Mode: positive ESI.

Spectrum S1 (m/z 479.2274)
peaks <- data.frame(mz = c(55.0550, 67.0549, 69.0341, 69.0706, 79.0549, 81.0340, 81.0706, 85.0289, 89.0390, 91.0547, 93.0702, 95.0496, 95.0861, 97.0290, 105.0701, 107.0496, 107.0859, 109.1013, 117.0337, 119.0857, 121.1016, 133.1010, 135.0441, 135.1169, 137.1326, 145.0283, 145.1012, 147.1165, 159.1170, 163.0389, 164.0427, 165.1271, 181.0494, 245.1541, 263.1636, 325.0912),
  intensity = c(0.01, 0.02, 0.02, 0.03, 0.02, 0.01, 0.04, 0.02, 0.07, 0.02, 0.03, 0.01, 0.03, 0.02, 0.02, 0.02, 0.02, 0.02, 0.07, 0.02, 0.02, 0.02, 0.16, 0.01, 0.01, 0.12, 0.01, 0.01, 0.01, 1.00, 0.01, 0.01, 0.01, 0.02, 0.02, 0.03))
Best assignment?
Composition C25H35O9+; not identified further. Collision energy 27.5.
Fragment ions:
81.0706 C6H9+
89.0390 C7H5+
117.0337 C8H5O+
135.0441 C8H7O2+
145.0283 C9H5O2+
163.0389 C9H7O3+

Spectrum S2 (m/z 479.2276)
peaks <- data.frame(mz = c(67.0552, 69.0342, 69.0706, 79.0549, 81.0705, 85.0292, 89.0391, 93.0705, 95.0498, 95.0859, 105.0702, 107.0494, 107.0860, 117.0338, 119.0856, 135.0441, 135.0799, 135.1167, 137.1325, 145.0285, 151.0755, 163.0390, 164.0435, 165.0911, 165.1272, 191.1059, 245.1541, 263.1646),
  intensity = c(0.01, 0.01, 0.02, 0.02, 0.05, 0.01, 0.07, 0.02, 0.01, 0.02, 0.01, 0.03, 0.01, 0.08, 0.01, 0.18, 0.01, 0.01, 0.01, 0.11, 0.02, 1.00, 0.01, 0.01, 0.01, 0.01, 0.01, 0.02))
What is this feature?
Composition C25H35O9+; not identified further. Collision energy 27.5.
Fragment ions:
81.0705 C6H9+
89.0391 C7H5+
117.0338 C8H5O+
135.0441 C8H7O2+
145.0285 C9H5O2+
163.0390 C9H7O3+

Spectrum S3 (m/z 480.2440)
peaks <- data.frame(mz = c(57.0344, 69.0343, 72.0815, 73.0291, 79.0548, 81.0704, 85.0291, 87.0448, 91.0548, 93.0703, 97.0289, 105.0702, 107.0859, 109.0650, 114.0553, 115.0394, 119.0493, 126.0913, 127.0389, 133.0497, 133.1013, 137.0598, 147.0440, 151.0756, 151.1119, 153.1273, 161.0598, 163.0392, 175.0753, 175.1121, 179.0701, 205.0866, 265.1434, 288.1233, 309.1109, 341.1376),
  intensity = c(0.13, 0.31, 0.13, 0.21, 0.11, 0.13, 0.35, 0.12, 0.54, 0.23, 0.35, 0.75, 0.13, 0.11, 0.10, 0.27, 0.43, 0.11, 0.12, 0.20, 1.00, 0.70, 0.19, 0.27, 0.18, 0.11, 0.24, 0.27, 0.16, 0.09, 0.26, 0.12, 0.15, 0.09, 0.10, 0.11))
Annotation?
Ion formula probably C21H38NO11+. Collision energy 27.5.
Fragment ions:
57.0344 C3H5O+
69.0343 C4H5O+
73.0291 C3H5O2+
79.0548 C6H7+
81.0704 C6H9+
85.0291 C4H5O2+
87.0448 C4H7O2+
91.0548 C7H7+
93.0703 C7H9+
97.0289 C5H5O2+
105.0702 C8H9+
107.0859 C8H11+
109.0650 C7H9O+
115.0394 C5H7O3+
119.0493 C8H7O+
127.0389 C6H7O3+
133.0497 C5H9O4+
133.1013 C10H13+
137.0598 C8H9O2+
147.0440 C9H7O2+
151.0756 C9H11O2+
151.1119 C10H15O+
153.1273 C10H17O+
161.0598 C10H9O2+
163.0392 C9H7O3+
175.0753 C11H11O2+
175.1121 C12H15O+
179.0701 C10H11O3+
205.0866 C12H13O3+

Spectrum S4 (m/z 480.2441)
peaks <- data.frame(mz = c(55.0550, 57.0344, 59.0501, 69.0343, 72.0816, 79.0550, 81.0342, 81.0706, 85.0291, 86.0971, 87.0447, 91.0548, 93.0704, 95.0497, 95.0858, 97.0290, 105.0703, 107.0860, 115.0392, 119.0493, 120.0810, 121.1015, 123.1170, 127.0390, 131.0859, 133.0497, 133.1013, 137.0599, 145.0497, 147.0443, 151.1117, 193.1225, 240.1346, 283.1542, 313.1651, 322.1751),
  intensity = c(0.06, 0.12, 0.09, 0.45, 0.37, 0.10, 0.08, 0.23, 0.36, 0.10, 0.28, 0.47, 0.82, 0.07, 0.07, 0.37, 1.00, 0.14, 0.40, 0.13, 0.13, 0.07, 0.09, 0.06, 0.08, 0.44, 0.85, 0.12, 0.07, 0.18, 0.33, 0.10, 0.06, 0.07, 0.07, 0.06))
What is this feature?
Composition C21H38NO11+; not identified further. Likely class: Prenol lipids. Collision energy 27.5.
Fragment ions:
55.0550 C4H7+
57.0344 C3H5O+
59.0501 C3H7O+
69.0343 C4H5O+
79.0550 C6H7+
81.0342 C5H5O+
81.0706 C6H9+
85.0291 C4H5O2+
87.0447 C4H7O2+
91.0548 C7H7+
93.0704 C7H9+
95.0497 C6H7O+
95.0858 C7H11+
97.0290 C5H5O2+
105.0703 C8H9+
107.0860 C8H11+
115.0392 C5H7O3+
119.0493 C8H7O+
121.1015 C9H13+
123.1170 C9H15+
127.0390 C6H7O3+
131.0859 C10H11+
133.0497 C5H9O4+
133.1013 C10H13+
137.0599 C8H9O2+
145.0497 C6H9O4+
147.0443 C9H7O2+
151.1117 C10H15O+
193.1225 C12H17O2+
283.1542 C15H23O5+
313.1651 C16H25O6+

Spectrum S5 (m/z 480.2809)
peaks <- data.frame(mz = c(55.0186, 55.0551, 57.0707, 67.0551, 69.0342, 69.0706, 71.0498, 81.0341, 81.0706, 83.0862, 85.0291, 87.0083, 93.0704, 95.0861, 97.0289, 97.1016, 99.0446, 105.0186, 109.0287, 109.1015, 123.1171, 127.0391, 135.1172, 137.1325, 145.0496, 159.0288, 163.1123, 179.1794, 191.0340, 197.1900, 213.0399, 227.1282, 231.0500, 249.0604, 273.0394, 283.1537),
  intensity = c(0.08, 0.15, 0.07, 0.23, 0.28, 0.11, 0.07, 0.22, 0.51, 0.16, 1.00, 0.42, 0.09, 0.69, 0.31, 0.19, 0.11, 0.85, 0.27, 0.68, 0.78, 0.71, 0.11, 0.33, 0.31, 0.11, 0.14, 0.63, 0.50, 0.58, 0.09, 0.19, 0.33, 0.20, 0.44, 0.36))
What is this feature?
Ion C22H42NO10+, likely [M+NH4]+ of C22H38O10; structure open. Collision energy 27.5.
Fragment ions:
55.0186 C3H3O+
55.0551 C4H7+
57.0707 C4H9+
67.0551 C5H7+
69.0342 C4H5O+
69.0706 C5H9+
71.0498 C4H7O+
81.0341 C5H5O+
81.0706 C6H9+
83.0862 C6H11+
85.0291 C4H5O2+
87.0083 C3H3O3+
93.0704 C7H9+
95.0861 C7H11+
97.0289 C5H5O2+
97.1016 C7H13+
99.0446 C5H7O2+
105.0186 C3H5O4+
109.0287 C6H5O2+
109.1015 C8H13+
123.1171 C9H15+
127.0391 C6H7O3+
135.1172 C10H15+
137.1325 C10H17+
145.0496 C6H9O4+
159.0288 C6H7O5+
163.1123 C11H15O+
179.1794 C13H23+
191.0340 C10H7O4+
197.1900 C13H25O+
213.0399 C9H9O6+
227.1282 C12H19O4+
231.0500 C9H11O7+
249.0604 C9H13O8+

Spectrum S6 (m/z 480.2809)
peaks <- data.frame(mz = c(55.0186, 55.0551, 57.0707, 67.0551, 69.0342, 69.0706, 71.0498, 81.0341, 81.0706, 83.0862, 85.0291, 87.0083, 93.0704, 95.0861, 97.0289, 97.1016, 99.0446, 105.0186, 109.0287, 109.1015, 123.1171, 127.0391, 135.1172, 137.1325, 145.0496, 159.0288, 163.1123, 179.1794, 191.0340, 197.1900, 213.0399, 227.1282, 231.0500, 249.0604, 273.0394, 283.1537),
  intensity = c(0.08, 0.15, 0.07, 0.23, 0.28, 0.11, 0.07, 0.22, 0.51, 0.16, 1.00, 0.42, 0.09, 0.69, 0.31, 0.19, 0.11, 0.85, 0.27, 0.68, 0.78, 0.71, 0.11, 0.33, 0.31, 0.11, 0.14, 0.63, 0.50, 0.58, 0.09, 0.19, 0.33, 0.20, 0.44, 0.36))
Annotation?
Ion C22H42NO10+, likely [M+NH4]+ of C22H38O10; structure open. Collision energy 27.5.
Fragment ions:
55.0186 C3H3O+
55.0551 C4H7+
57.0707 C4H9+
67.0551 C5H7+
69.0342 C4H5O+
69.0706 C5H9+
71.0498 C4H7O+
81.0341 C5H5O+
81.0706 C6H9+
83.0862 C6H11+
85.0291 C4H5O2+
87.0083 C3H3O3+
93.0704 C7H9+
95.0861 C7H11+
97.0289 C5H5O2+
97.1016 C7H13+
99.0446 C5H7O2+
105.0186 C3H5O4+
109.0287 C6H5O2+
109.1015 C8H13+
123.1171 C9H15+
127.0391 C6H7O3+
135.1172 C10H15+
137.1325 C10H17+
145.0496 C6H9O4+
159.0288 C6H7O5+
163.1123 C11H15O+
179.1794 C13H23+
191.0340 C10H7O4+
197.1900 C13H25O+
213.0399 C9H9O6+
227.1282 C12H19O4+
231.0500 C9H11O7+
249.0604 C9H13O8+

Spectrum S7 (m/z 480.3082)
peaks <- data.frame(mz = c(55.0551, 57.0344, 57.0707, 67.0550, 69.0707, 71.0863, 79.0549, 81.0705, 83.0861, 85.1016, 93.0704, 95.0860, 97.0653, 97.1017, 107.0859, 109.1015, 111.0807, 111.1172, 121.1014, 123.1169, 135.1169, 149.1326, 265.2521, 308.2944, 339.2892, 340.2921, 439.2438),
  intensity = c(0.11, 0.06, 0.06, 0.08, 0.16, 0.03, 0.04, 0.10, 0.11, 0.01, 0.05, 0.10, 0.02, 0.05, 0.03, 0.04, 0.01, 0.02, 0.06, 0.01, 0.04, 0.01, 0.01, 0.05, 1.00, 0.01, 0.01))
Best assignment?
Level 3: LPE 18:1 | C23H46NO7P | [M+H]+. Collision energy 27.5.
Fragment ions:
55.0551 C4H7+
57.0344 C3H5O+
57.0707 C4H9+
67.0550 C5H7+
69.0707 C5H9+
81.0705 C6H9+
83.0861 C6H11+
93.0704 C7H9+
95.0860 C7H11+
97.1017 C7H13+
109.1015 C8H13+
121.1014 C9H13+
308.2944 C20H38NO+
339.2892 C21H39O3+

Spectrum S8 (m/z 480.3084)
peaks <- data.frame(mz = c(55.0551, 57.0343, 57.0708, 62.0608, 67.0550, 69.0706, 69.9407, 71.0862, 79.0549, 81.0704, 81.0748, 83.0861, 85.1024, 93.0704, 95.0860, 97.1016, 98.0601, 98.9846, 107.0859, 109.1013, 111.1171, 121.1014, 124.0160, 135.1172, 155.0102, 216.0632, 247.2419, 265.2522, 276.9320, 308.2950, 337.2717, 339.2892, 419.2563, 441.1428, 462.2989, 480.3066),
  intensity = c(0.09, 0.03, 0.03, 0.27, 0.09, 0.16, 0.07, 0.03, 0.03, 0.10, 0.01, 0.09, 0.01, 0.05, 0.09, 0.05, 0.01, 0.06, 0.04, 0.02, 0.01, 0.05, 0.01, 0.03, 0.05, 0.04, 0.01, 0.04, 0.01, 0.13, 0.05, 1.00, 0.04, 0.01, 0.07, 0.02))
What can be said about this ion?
Level 3: LPE 18:1 | C23H46NO7P | [M+H]+. Double-bond position and branching are not determined. Collision energy 27.5.
Fragment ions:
55.0551 C4H7+
62.0608 C2H8NO+
67.0550 C5H7+
69.0706 C5H9+
81.0704 C6H9+
83.0861 C6H11+
93.0704 C7H9+
95.0860 C7H11+
97.1016 C7H13+
98.9846 H4O4P+
121.1014 C9H13+
155.0102 C3H8O5P+
265.2522 C18H33O+
308.2950 C20H38NO+
339.2892 C21H39O3+
462.2989 C23H45NO6P+
480.3066 C23H47NO7P+ precursor

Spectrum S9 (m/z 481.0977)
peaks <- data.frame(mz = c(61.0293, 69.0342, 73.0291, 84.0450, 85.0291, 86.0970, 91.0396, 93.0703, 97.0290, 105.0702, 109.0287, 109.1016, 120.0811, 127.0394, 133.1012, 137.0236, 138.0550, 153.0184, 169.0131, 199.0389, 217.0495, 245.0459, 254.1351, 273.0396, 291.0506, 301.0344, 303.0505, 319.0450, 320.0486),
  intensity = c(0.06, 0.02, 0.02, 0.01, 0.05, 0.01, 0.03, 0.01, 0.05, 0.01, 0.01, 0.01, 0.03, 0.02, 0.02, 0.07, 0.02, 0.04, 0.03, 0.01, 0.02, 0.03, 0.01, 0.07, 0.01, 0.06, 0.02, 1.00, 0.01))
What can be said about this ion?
Putatively Myricetin-3-O-galactoside (C21H20O13, [M+H]+): O=c1c(OC2OC(CO)C(O)C(O)C2O)c(-c2cc(O)c(O)c(O)c2)oc2cc(O)cc(O)c12 The spectrum does not separate it from Gossypin (O=c1c(O)c(-c2ccc(O)c(O)c2)oc2c(OC3OC(CO)C(O)C(O)C3O)c(O)cc(O)c12). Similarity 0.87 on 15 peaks. Collision energy 27.5.
Fragment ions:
61.0293 C2H5O2+
69.0342 C4H5O+
73.0291 C3H5O2+
85.0291 C4H5O2+
91.0396 C3H7O3+
97.0290 C5H5O2+
109.0287 C6H5O2+
127.0394 C6H7O3+
137.0236 C7H5O3+
153.0184 C7H5O4+
217.0495 C12H9O4+
245.0459 C13H9O5+
273.0396 C14H9O6+
301.0344 C15H9O7+
319.0450 C15H11O8+

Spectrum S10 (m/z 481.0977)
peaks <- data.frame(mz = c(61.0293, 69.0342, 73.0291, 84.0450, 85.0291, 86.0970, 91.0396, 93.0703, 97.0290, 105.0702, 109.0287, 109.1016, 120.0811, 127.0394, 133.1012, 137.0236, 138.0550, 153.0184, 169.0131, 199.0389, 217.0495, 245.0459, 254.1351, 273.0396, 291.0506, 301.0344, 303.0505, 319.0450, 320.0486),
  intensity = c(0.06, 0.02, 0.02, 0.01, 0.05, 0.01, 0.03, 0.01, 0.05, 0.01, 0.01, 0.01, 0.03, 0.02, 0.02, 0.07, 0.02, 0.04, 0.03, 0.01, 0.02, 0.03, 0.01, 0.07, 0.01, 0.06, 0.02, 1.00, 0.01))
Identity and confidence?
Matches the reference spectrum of Myricetin-3-O-galactoside. Formula C21H20O13, ion [M+H]+, structure OC1C(CO)OC(Oc2c(-c3cc(O)c(O)c(O)c3)oc3cc(O)cc(O)c3c2=O)C(O)C1O. The spectrum does not separate it from Gossypin (O=c1c(O)c(-c2ccc(O)c(O)c2)oc2c(OC3OC(CO)C(O)C(O)C3O)c(O)cc(O)c12). Belongs to Flavonoids. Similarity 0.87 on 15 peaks. Collision energy 27.5.
Fragment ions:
61.0293 C2H5O2+
69.0342 C4H5O+
73.0291 C3H5O2+
85.0291 C4H5O2+
91.0396 C3H7O3+
97.0290 C5H5O2+
109.0287 C6H5O2+
127.0394 C6H7O3+
137.0236 C7H5O3+
153.0184 C7H5O4+
217.0495 C12H9O4+
245.0459 C13H9O5+
273.0396 C14H9O6+
301.0344 C15H9O7+
319.0450 C15H11O8+

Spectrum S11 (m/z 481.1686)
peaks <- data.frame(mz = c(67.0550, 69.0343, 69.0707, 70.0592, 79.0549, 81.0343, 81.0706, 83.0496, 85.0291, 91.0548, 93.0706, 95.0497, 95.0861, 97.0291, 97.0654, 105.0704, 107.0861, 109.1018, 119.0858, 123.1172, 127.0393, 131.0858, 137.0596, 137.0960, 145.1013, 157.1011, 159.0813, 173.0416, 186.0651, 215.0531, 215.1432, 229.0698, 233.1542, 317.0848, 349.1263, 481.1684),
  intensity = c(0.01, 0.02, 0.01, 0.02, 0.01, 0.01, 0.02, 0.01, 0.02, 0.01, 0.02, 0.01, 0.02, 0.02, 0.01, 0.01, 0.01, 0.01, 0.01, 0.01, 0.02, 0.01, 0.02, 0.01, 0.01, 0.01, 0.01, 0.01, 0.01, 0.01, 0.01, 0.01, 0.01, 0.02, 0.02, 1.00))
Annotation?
Ion C21H30NaO11+, likely [M+Na]+ of C21H30O11; structure open. Collision energy 27.5.
Fragment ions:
67.0550 C5H7+
69.0343 C4H5O+
69.0707 C5H9+
79.0549 C6H7+
81.0343 C5H5O+
81.0706 C6H9+
83.0496 C5H7O+
85.0291 C4H5O2+
91.0548 C7H7+
93.0706 C7H9+
95.0497 C6H7O+
95.0861 C7H11+
97.0291 C5H5O2+
97.0654 C6H9O+
105.0704 C8H9+
107.0861 C8H11+
109.1018 C8H13+
119.0858 C9H11+
123.1172 C9H15+
127.0393 C6H7O3+
131.0858 C10H11+
137.0596 C8H9O2+
137.0960 C9H13O+
145.1013 C11H13+
157.1011 C12H13+
159.0813 C11H11O+
173.0416 C5H10NaO5+
186.0651 C10H11NaO2+•
215.0531 C7H12NaO6+
215.1432 C15H19O+
229.0698 C8H14NaO6+
233.1542 C15H21O2+
317.0848 C11H18NaO9+
349.1263 C16H22NaO7+
481.1684 C21H30NaO11+ precursor

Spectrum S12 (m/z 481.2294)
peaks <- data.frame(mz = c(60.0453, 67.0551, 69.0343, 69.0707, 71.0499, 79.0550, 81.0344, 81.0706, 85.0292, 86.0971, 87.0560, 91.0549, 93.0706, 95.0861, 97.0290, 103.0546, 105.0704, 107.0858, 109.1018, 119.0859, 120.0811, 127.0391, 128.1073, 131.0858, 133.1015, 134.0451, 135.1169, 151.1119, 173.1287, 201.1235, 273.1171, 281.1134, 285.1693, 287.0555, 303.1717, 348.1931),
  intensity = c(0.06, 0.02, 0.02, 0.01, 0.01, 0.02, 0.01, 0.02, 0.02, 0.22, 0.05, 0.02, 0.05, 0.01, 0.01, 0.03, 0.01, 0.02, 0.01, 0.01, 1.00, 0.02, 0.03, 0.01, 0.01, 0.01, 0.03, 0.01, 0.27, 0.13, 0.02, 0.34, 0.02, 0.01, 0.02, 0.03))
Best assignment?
Ion C22H33N4O8+, likely [M+H]+ of C22H32N4O8; structure open. Likely class: Polypeptides. Collision energy 27.5.
Ranked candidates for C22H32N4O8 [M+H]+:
CC(C)CC(NC(=O)C(N)CO)C(=O)NC(Cc1ccccc1)C(=O)NC(CC(=O)O)C(=O)O (in silico) (0.15)
CCC(C)C(NC(=O)C(N)CO)C(=O)NC(Cc1ccccc1)C(=O)NC(CC(=O)O)C(=O)O (in silico) (0.06)
other (0.79)
Fragment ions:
60.0453 C2H6NO+
86.0971 C5H12N+
87.0560 C3H7N2O+
93.0706 C7H9+
120.0811 C8H10N+
173.1287 C8H17N2O2+
201.1235 C9H17N2O3+
281.1134 C13H17N2O5+

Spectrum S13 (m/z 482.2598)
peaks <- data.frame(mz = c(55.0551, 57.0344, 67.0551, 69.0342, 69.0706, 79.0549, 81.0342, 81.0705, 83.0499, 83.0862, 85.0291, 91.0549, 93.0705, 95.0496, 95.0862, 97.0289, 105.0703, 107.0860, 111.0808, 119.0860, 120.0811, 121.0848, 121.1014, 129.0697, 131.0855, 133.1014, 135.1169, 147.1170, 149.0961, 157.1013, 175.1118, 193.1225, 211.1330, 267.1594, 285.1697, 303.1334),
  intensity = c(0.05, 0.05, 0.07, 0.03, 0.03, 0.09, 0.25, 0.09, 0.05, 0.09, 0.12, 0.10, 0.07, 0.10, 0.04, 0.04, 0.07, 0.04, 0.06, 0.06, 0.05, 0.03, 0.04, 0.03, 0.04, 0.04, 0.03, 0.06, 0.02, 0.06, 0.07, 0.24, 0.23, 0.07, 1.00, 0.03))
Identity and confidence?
Ion C21H40NO11+, likely [M+NH4]+ of C21H36O11; structure open. Collision energy 27.5.
Fragment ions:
55.0551 C4H7+
57.0344 C3H5O+
67.0551 C5H7+
79.0549 C6H7+
81.0342 C5H5O+
81.0705 C6H9+
83.0499 C5H7O+
83.0862 C6H11+
85.0291 C4H5O2+
91.0549 C7H7+
93.0705 C7H9+
95.0496 C6H7O+
105.0703 C8H9+
111.0808 C7H11O+
119.0860 C9H11+
121.1014 C9H13+
131.0855 C10H11+
133.1014 C10H13+
147.1170 C11H15+
157.1013 C12H13+
175.1118 C12H15O+
193.1225 C12H17O2+
211.1330 C12H19O3+
285.1697 C15H25O5+

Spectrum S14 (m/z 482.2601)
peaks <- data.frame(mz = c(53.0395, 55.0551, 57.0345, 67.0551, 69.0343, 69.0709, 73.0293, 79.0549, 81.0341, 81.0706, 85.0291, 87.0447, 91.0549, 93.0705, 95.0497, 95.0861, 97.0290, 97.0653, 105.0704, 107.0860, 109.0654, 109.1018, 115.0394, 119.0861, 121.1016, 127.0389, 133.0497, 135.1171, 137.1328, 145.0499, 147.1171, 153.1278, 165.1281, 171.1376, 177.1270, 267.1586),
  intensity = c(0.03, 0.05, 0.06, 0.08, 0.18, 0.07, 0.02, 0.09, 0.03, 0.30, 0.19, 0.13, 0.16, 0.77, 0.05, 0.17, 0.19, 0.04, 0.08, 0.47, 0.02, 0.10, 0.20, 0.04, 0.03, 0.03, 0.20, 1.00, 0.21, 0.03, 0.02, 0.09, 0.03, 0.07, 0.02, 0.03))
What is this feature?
Ion C21H40NO11+, likely [M+NH4]+ of C21H36O11; structure open. Collision energy 27.5.
Fragment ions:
55.0551 C4H7+
57.0345 C3H5O+
67.0551 C5H7+
69.0343 C4H5O+
69.0709 C5H9+
79.0549 C6H7+
81.0706 C6H9+
85.0291 C4H5O2+
87.0447 C4H7O2+
91.0549 C7H7+
93.0705 C7H9+
95.0497 C6H7O+
95.0861 C7H11+
97.0290 C5H5O2+
97.0653 C6H9O+
105.0704 C8H9+
107.0860 C8H11+
109.1018 C8H13+
115.0394 C5H7O3+
119.0861 C9H11+
133.0497 C5H9O4+
135.1171 C10H15+
137.1328 C10H17+
153.1278 C10H17O+
171.1376 C10H19O2+

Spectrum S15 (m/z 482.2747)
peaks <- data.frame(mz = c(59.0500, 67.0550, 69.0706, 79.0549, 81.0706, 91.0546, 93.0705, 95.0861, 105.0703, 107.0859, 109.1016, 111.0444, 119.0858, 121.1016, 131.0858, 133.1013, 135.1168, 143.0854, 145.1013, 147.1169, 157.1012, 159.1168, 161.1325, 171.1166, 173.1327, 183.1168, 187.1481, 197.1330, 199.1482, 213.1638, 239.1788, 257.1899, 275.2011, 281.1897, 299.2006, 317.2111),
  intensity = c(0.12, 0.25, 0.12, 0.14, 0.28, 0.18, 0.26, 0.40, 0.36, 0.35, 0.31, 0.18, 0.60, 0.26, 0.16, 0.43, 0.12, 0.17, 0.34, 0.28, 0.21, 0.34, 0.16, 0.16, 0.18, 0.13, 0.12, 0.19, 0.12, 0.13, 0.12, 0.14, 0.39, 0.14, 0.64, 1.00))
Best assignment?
Ion C25H40NO8+, likely [M+NH4]+ of C25H36O8; structure open. Likely class: Prenol lipids. Collision energy 27.5.
Fragment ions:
59.0500 C3H7O+
67.0550 C5H7+
69.0706 C5H9+
79.0549 C6H7+
81.0706 C6H9+
91.0546 C7H7+
93.0705 C7H9+
95.0861 C7H11+
105.0703 C8H9+
107.0859 C8H11+
109.1016 C8H13+
111.0444 C6H7O2+
119.0858 C9H11+
121.1016 C9H13+
131.0858 C10H11+
133.1013 C10H13+
135.1168 C10H15+
143.0854 C11H11+
145.1013 C11H13+
147.1169 C11H15+
157.1012 C12H13+
159.1168 C12H15+
161.1325 C12H17+
171.1166 C13H15+
173.1327 C13H17+
183.1168 C14H15+
187.1481 C14H19+
197.1330 C15H17+
199.1482 C15H19+
213.1638 C16H21+
257.1899 C18H25O+
275.2011 C18H27O2+
299.2006 C20H27O2+
317.2111 C20H29O3+

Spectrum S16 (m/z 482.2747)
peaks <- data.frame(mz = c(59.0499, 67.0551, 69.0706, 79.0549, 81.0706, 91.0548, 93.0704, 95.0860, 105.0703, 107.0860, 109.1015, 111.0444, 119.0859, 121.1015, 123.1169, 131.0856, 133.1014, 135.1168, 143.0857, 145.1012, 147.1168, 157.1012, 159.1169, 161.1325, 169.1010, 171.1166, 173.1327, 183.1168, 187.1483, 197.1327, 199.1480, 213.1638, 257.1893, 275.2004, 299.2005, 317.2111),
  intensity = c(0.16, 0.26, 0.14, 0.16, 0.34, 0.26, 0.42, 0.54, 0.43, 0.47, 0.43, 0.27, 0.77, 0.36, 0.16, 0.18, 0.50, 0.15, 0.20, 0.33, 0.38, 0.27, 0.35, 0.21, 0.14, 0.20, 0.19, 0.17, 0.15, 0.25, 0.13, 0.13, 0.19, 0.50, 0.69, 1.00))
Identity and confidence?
Ion C25H40NO8+, likely [M+NH4]+ of C25H36O8; structure open. Likely class: Prenol lipids. Collision energy 27.5.
Fragment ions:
59.0499 C3H7O+
67.0551 C5H7+
69.0706 C5H9+
79.0549 C6H7+
81.0706 C6H9+
91.0548 C7H7+
93.0704 C7H9+
95.0860 C7H11+
105.0703 C8H9+
107.0860 C8H11+
109.1015 C8H13+
111.0444 C6H7O2+
119.0859 C9H11+
121.1015 C9H13+
123.1169 C9H15+
131.0856 C10H11+
133.1014 C10H13+
135.1168 C10H15+
143.0857 C11H11+
145.1012 C11H13+
147.1168 C11H15+
157.1012 C12H13+
159.1169 C12H15+
161.1325 C12H17+
169.1010 C13H13+
171.1166 C13H15+
173.1327 C13H17+
183.1168 C14H15+
187.1483 C14H19+
197.1327 C15H17+
199.1480 C15H19+
213.1638 C16H21+
275.2004 C18H27O2+
299.2005 C20H27O2+
317.2111 C20H29O3+

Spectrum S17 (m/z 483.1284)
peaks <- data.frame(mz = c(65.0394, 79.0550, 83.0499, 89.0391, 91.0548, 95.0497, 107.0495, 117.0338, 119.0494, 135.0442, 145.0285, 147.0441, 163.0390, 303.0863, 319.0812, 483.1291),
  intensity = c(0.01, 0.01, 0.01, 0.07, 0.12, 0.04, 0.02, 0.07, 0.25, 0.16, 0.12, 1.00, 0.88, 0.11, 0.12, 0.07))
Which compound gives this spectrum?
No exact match. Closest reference: 4-Caffeoyl-5-feruloylquinic acid, COc1cc(C=CC(=O)OC2CC(O)(C(=O)O)CC(O)C2OC(=O)C=Cc2ccc(O)c(O)c2)ccc1O ([M+H-H2O]+ 513.1391), shifted by -30.0106 (-CH2O). Ion formula C25H23O10+. The link is tentative. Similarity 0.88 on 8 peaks. Collision energy 27.5.
Fragment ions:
89.0391 C7H5+
117.0338 C8H5O+
135.0442 C8H7O2+
145.0285 C9H5O2+
147.0441 C9H7O2+
163.0390 C9H7O3+
303.0863 C16H15O6+
319.0812 C16H15O7+
483.1291 C25H23O10+ precursor

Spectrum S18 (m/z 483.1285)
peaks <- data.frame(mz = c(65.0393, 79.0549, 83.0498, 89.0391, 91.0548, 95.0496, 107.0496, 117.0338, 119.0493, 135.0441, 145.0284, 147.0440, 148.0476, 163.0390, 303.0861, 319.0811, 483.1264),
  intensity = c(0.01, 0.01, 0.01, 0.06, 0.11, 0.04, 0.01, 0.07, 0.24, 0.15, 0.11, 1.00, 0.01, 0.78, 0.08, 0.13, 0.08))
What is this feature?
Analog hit: 4-Caffeoyl-5-feruloylquinic acid | COc1cc(C=CC(=O)OC2CC(O)(C(=O)O)CC(O)C2OC(=O)C=Cc2ccc(O)c(O)c2)ccc1O | [M+H-H2O]+ | delta -30.0106 | -CH2O. That gives C25H23O10+. The scaffold is a hypothesis. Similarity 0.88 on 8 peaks. Collision energy 27.5.
Fragment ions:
89.0391 C7H5+
117.0338 C8H5O+
135.0441 C8H7O2+
145.0284 C9H5O2+
147.0440 C9H7O2+
163.0390 C9H7O3+
303.0861 C16H15O6+
319.0811 C16H15O7+
483.1264 C25H23O10+ precursor

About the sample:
Species named by the depositors: Solidago canadensis
MS platform: Q Exactive
Title: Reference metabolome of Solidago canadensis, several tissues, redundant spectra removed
